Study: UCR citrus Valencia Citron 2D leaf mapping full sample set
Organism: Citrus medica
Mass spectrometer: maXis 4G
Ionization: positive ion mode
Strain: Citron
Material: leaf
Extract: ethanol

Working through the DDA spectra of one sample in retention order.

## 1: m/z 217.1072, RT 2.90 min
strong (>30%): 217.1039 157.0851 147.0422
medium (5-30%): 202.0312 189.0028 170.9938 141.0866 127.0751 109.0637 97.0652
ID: Composition C10H17O5+; not identified further. This ion alone may not settle the call. (p = 0.96).
Fragment ions: 217.1039 = precursor; 157.0851 = C8H13O3+ (loss of C2H4O2); 127.0751 = C7H11O2+ (loss of C3H6O3); 109.0637 = C7H9O+ (loss of C3H8O4); 97.0652 = C6H9O+ (loss of C4H8O4)

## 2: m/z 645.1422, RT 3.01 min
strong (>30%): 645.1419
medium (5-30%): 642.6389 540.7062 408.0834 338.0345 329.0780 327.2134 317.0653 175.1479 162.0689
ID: Composition C28H30NaO16+; not identified further. (p = 0.96).
Fragment ions: 645.1419 = precursor; 317.0653 = C16H13O7+; 175.1479 = C13H19+

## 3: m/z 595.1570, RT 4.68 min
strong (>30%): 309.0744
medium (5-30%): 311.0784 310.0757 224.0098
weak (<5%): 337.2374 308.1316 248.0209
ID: Composition C32H28NaO10+; not identified further. (p = 0.97)

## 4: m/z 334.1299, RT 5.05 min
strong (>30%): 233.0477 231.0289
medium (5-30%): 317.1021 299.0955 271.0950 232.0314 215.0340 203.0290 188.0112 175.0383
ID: Composition C17H20NO6+; not identified further. Class: Coumarins and derivatives. (p = 1.00).
Fragment ions: 317.1021 = C17H17O6+ (loss of NH3); 271.0950 = C16H15O4+ (loss of CH5NO2); 231.0289 = C12H7O5+ (loss of C5H13NO); 215.0340 = C12H7O4+ (loss of C5H13NO2); 175.0383 = C10H7O3+ (loss of C7H13NO3)

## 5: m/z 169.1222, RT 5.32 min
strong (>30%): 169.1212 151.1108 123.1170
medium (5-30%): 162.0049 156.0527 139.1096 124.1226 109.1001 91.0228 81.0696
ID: Ion C10H17O2+, likely [M+H]+ of C10H16O2; structure open. (p = 0.96).
Fragment ions: 169.1212 = precursor; 151.1108 = C10H15O+ (loss of H2O); 123.1170 = C9H15+ (loss of CH2O2); 109.1001 = C8H13+ (loss of C2H4O2); 81.0696 = C6H9+ (loss of C4H8O2)
Structure candidates for C10H16O2 [M+H]+, most likely first: 0.37 Geranic acid, CC(C)=CCCC(C)=CC(=O)O; 0.11 CC1COC(=O)C2C(C)CCC12; 0.08 Chrysanthemic acid, CC(C)=CC1C(C(=O)O)C1(C)C; 0.04 2-tert-butyl-4-methyl-2,3-dihydropyran-6-one, CC1=CC(=O)OC(C(C)(C)C)C1; 0.03 6,6-dimethyl-3-propan-2-ylideneoxan-2-one, CC(C)=C1CCC(C)(C)OC1=O; 0.37 not listed

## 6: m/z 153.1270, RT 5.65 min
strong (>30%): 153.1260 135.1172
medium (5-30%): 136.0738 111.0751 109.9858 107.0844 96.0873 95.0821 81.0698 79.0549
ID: Ion C10H17O+, likely [M+H]+ of C10H16O; structure open. (p = 0.95).
Fragment ions: 153.1260 = precursor; 135.1172 = C10H15+ (loss of H2O); 107.0844 = C8H11+ (loss of C2H6O); 81.0698 = C6H9+ (loss of C4H8O); 79.0549 = C6H7+ (loss of C4H10O)
Structure candidates for C10H16O [M+H]+, most likely first: 0.29 Pinocarveol, C=C1C(O)CC2CC1C2(C)C; 0.10 Perillyl alcohol, C=C(C)C1CC=C(CO)CC1; 0.08 Verbenol, CC1=CC(O)C2CC1C2(C)C; 0.53 not listed

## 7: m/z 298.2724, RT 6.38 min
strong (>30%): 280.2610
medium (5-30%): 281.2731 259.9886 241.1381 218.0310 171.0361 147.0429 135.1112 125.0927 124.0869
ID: Composition C18H36NO2+; not identified further. (p = 0.93).
Fragment ions: 280.2610 = C18H34NO+ (loss of H2O)

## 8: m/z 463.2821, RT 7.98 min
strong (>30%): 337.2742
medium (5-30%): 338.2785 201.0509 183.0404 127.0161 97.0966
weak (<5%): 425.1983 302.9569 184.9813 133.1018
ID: Ion C23H44O7P+, likely [M+H]+ of C23H43O7P; structure open. (p = 0.92).
Fragment ions: 337.2742 = C21H37O3+ (loss of C2H7O4P); 201.0509 = C5H14O6P+; 183.0404 = C5H12O5P+; 133.1018 = C10H13+
Structure candidates for C23H43O7P [M+H]+, most likely first: 0.50 CCCCCC=CCC=CCCCCCCCC(=O)OCC(O)COP(=O)(O)OCC; 0.04 CCCCCC=CCC=CCCCCCCCC(=O)OCC(O)COP(=O)(OC)OC (in silico); 0.03 CCCCCC=CCC=CCCCCCCCC(=O)OC(CO)COP(=O)(O)OCC (in silico); 0.43 not listed

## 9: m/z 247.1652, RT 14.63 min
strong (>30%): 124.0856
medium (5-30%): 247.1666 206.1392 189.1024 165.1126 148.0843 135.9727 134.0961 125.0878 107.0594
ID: Composition C12H19N6+; not identified further. (p = 0.92).
Fragment ions: 247.1666 = precursor; 206.1392 = C10H16N5+ (loss of C2H3N); 165.1126 = C8H13N4+ (loss of C4H6N2); 134.0961 = C9H12N+ (loss of C3H7N5); 124.0856 = C6H10N3+ (loss of C6H9N3); 107.0594 = C6H7N2+ (loss of C6H12N4)
